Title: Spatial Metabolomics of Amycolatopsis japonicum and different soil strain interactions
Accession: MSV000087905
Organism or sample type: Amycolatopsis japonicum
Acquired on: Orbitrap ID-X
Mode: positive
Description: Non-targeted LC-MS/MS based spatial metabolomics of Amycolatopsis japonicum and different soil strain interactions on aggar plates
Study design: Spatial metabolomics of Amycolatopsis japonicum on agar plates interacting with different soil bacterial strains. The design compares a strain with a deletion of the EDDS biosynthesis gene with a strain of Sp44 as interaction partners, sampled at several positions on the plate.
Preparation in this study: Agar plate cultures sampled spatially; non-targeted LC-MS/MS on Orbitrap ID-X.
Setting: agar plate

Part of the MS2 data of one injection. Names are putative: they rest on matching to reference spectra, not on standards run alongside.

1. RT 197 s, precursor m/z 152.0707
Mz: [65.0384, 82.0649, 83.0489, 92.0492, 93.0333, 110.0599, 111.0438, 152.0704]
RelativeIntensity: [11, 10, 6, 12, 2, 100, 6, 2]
ion: ["C5H5+ (loss of C3H5NO2)", "C5H8N+ (loss of C3H2O2)", null, "C6H6N+ (loss of C2H4O2)", "C6H5O+ (loss of C2H5NO)", "C6H8NO+ (loss of C2H2O)", "C6H7O2+ (loss of C2H3N)", "C8H10NO2+ (precursor)"]
Identity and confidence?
Acetaminophen, C8H9NO2, [M+H]+, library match (level 2). SMILES CC(=O)Nc1ccc(O)cc1 The isomer 2-Acetamidophenol (CC(=O)Nc1ccccc1O) fits about as well.

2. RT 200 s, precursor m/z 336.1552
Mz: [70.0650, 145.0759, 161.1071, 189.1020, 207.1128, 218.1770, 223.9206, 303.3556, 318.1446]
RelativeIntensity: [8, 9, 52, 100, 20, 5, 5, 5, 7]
ion: ["C4H8N+", "C9H9N2+", "C10H13N2+", "C11H13N2O+", "C11H15N2O2+", null, null, null, "C16H20N3O4+ (loss of H2O)"]
What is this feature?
Ion C16H22N3O5+, likely [M+H]+ of C16H21N3O5; structure open. Likely class: Carboxylic acids and derivatives.

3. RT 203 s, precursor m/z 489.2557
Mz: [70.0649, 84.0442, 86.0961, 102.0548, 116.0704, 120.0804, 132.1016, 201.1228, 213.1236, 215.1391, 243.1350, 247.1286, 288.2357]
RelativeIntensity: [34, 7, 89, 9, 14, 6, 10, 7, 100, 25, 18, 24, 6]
ion: ["C4H8N+", "C4H6NO+", "C5H12N+", "C4H8NO2+", "C5H10NO2+", "C8H10N+", "C6H14NO2+", "C9H17N2O3+", "C10H17N2O3+", "C10H19N2O3+", null, "C10H19N2O5+", null]
Annotation?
Ion C21H37N4O9+, likely [M+H]+ of C21H36N4O9; structure open.

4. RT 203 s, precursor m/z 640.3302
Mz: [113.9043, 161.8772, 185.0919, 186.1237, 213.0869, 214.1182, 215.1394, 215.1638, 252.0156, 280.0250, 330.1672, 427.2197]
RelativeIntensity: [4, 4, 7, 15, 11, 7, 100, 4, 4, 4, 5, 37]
ion: [null, null, "C8H13N2O3+", "C8H16N3O2+", null, "C9H16N3O3+", "C10H19N2O3+", "C12H23O3+", null, null, "C15H20N7O2+", null]
What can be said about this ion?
Ion C28H46N7O10+, likely [M+H]+ of C28H45N7O10; structure open. Likely class: Peptidomimetics.
Structure candidates for C28H45N7O10 [M+H]+, most likely first: CC(C)C(NC(=O)C1CCCN1C(=O)C(CC(=O)O)NC(=O)C1CCCN1C(=O)C(NC(=O)C(N)CC(N)=O)C(C)C)C(=O)O (in silico) 0.14; not listed 0.86

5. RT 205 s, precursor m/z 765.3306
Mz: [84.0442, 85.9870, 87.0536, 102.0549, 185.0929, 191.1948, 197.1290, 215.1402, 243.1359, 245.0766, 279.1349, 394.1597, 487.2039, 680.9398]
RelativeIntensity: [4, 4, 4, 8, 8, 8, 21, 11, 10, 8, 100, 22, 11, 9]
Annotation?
Unknown.

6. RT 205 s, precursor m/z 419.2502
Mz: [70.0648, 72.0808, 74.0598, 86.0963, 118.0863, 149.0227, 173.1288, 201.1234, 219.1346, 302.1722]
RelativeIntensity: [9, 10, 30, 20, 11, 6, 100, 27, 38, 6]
ion: ["C4H8N+", "C4H10N+", "C3H8NO+", "C5H12N+", "C5H12NO2+", "C8H5O3+", "C8H17N2O2+", "C9H17N2O3+", null, null]
Annotation?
Ion C18H35N4O7+, likely [M+H]+ of C18H34N4O7; structure open. Likely class: Polypeptides.

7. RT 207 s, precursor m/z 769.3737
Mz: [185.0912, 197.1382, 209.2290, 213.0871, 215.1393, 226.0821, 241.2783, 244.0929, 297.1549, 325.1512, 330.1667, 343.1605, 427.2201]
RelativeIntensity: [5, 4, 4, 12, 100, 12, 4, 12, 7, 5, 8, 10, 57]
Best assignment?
No confident match or formula.

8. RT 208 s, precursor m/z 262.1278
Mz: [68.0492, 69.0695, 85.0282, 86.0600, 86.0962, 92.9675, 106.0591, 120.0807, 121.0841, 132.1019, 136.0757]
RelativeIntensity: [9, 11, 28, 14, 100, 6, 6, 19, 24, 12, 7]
ion: ["C4H6N+", "C5H9+", "C4H5O2+", "C4H8NO+", "C5H12N+", null, null, "C8H10N+", null, "C6H14NO2+", "C8H10NO+"]
What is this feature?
Ion C11H20NO6+, likely [M+H]+ of C11H19NO6; structure open. Likely class: Carboxylic acids and derivatives.
Structure candidates for C11H19NO6 [M+H]+, most likely first: CC(C)CC(NC(=O)CCC(O)C(=O)O)C(=O)O (in silico) 0.15; not listed 0.85

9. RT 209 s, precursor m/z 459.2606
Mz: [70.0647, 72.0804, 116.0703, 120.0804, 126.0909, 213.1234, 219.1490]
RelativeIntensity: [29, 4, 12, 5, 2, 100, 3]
ion: ["C4H8N+", "C4H10N+", "C5H10NO2+", "C8H10N+", null, "C10H17N2O3+", null]
Which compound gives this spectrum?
Ion formula C24H35N4O5+; adduct and structure open. Likely class: Polypeptides.

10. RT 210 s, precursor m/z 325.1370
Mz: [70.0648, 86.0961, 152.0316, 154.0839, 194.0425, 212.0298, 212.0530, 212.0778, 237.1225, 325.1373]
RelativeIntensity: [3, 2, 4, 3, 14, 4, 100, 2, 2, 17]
ion: [null, null, "C5H7NNaO3+", null, "C7H9NNaO4+", null, "C7H11NNaO5+", null, null, "C13H22N2NaO6+ (precursor)"]
Annotation?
Ion C13H22N2NaO6+, likely [M+Na]+ of C13H22N2O6; structure open. Likely class: Carboxylic acids and derivatives.

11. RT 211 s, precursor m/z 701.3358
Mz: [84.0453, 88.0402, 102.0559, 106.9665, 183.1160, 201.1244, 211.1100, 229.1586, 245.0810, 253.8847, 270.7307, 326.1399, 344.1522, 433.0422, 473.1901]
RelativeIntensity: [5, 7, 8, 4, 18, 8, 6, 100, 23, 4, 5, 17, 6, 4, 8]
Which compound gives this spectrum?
No confident match or formula.

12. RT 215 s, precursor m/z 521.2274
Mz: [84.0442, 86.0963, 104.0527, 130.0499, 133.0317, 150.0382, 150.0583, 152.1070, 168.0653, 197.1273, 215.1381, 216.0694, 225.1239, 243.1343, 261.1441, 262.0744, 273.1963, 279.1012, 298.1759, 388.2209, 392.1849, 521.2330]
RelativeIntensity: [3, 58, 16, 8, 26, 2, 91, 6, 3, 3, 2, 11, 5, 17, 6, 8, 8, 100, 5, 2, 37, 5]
ion: [null, "C5H12N+", "C4H10NS+", "C5H8NO3+", "C5H9O2S+", null, "C5H12NO2S+", "C9H14NO+", null, null, null, null, null, "C11H19N2O4+", "C11H21N2O5+", "C10H16NO5S+", "C17H25N2O+", null, "C14H24N3O4+", null, "C16H30N3O6S+", null]
Best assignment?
Ion C21H37N4O9S+, likely [M+H]+ of C21H36N4O9S; structure open. Likely class: Carboxylic acids and derivatives.
